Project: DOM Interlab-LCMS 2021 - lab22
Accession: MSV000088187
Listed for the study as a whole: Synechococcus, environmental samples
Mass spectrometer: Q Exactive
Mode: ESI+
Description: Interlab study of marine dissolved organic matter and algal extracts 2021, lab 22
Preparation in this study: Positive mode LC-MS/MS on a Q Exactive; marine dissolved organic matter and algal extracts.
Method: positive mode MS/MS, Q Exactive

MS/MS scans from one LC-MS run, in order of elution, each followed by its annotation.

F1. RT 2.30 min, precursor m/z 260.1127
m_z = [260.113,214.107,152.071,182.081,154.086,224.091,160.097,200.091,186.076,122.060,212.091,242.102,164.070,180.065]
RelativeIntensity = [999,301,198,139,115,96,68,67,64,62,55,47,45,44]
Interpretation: C11H18NO6+; most likely C11H17NO6 as [M+H]+. No structure assigned. Estimated probability 0.97.

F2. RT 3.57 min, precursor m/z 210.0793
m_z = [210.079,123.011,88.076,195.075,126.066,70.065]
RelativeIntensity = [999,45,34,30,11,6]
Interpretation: [M+H]+ of C7H15NO4S: 3[N-Morpholino]propane sulfonic acid, O=S(=O)(O)CCCN1CCOCC1. Estimated probability 0.91.
Candidates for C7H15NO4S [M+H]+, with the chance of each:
- 3[N-Morpholino]propane sulfonic acid, O=S(=O)(O)CCCN1CCOCC1, p=0.91
- not listed, p=0.09

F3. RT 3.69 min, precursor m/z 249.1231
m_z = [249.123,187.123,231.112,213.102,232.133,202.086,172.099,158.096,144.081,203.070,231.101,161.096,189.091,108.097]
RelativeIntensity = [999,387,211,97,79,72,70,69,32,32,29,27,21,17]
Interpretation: C13H17N2O3+; most likely C13H16N2O3 as [M+H]+. No structure assigned. Estimated probability 0.88.

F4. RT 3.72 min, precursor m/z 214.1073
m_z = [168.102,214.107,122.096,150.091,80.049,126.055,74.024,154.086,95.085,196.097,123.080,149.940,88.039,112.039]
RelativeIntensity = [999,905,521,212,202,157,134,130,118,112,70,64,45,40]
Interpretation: Level 2: kainic acid | C10H15NO4 | [M+H]+ | C=C(C)C1CNC(C(=O)O)C1CC(=O)O

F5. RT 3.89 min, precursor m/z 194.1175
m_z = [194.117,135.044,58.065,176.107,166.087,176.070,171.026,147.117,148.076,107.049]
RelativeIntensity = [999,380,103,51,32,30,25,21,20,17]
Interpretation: The ion is C11H16NO2+. Estimated probability 1.00.

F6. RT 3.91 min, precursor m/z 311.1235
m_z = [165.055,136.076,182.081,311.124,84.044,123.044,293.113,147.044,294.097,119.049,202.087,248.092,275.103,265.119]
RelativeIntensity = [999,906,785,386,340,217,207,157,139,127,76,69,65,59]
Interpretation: Putatively Glutamyltyrosine (C14H18N2O6, [M+H]+): C(c1ccc(O)cc1)C(N=C(O)CCC(N)C(=O)O)C(=O)O

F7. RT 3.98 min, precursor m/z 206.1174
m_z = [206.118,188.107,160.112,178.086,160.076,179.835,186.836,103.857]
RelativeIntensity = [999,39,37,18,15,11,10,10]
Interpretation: C12H16NO2+; most likely C12H15NO2 as [M+H]+. No structure assigned. Estimated probability 0.94.
Candidates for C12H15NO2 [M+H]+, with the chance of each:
- Normeperidinicacid, O=C(O)C1(c2ccccc2)CCNCC1, p=0.11
- not listed, p=0.89

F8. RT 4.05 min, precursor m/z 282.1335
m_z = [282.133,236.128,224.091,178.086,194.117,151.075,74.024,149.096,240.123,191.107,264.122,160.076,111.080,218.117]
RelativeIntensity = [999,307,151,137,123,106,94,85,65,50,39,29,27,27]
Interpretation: C14H20NO5+; most likely C14H19NO5 as [M+H]+. No structure assigned. Estimated probability 0.95.
Candidates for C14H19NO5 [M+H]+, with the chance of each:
- CC(=O)C=CC=C(C)C1CNC(C(=O)O)C1CC(=O)O (in silico), p=0.22
- not listed, p=0.78

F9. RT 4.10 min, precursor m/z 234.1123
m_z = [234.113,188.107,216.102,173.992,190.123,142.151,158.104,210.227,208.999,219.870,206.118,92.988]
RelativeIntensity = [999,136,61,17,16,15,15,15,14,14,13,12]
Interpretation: The ion is C13H16NO3+. Estimated probability 1.00.

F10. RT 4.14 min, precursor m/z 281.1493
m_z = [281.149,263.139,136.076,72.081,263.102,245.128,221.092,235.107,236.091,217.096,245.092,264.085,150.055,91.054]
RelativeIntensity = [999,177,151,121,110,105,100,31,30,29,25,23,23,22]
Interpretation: The ion is C14H21N2O4+. Likely class: Carboxylic acids and derivatives. Estimated probability 1.00.

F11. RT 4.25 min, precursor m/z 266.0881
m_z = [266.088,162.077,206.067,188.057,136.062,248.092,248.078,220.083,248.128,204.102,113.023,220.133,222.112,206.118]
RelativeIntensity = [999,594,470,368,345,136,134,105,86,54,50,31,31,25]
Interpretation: C10H12N5O4+; most likely C10H11N5O4 as [M+H]+. No structure assigned. Estimated probability 0.89.

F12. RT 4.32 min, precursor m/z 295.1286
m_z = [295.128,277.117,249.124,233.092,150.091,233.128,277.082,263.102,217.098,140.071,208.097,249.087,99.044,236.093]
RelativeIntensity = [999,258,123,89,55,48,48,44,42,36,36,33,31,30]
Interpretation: C14H19N2O5+; most likely C14H18N2O5 as [M+H]+. No structure assigned. Estimated probability 0.84.
Candidates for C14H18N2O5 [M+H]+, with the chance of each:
- NC(=O)CCC(NC(Cc1ccccc1)C(=O)O)C(=O)O, p=0.20
- Aspartame, COC(=O)C(Cc1ccccc1)NC(=O)C(N)CC(=O)O, p=0.04
- not listed, p=0.76

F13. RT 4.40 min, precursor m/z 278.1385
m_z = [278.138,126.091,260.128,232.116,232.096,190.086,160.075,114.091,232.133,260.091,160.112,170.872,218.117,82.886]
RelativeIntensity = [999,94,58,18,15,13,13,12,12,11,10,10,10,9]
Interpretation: C15H20NO4+; most likely C15H19NO4 as [M+H]+. No structure assigned. Estimated probability 0.77.

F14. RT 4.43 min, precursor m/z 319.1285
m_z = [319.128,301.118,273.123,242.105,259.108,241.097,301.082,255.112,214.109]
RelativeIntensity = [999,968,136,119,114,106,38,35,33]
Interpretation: The ion is C16H19N2O5+. Estimated probability 1.00.

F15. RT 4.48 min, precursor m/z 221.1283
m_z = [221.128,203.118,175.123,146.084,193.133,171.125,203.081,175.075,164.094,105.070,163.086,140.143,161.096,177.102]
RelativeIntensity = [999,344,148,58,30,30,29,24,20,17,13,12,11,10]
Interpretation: C12H17N2O2+; most likely C12H16N2O2 as [M+H]+. No structure assigned. Estimated probability 0.75.

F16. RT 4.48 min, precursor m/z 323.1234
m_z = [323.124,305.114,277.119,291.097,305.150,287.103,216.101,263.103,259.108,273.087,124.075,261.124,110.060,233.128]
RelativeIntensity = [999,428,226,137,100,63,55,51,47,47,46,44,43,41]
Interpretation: The ion is C15H19N2O6+. Estimated probability 0.96.

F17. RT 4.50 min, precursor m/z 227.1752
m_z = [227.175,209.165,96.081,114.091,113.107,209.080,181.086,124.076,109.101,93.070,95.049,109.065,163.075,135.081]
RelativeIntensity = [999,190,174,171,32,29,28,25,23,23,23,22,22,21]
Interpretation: The ion is C12H23N2O2+. Estimated probability 1.00.

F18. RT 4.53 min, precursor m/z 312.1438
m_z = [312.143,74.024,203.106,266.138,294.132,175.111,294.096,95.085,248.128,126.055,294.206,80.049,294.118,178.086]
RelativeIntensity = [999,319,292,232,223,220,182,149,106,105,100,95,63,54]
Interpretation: C15H22NO6+; most likely C15H21NO6 as [M+H]+. No structure assigned. Estimated probability 0.93.
Candidates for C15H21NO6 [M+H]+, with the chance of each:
- Domoic acid, CC(=CC=CC(C)C(=O)O)C1CNC(C(=O)O)C1CC(=O)O, p=0.28
- not listed, p=0.72

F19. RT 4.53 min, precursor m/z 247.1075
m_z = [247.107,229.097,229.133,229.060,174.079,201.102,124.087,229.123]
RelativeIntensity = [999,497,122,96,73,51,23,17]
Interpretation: C13H15N2O3+; most likely C13H14N2O3 as [M+H]+. No structure assigned. Estimated probability 0.91.

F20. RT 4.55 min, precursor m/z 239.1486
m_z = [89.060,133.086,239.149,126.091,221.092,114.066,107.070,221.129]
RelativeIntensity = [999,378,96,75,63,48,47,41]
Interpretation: C10H23O6+; most likely C10H22O6 as [M+H]+. No structure assigned. Estimated probability 0.99.
Candidates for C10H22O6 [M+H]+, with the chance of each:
- pentaethylene glycol, OCCOCCOCCOCCOCCO, p=0.43
- not listed, p=0.57
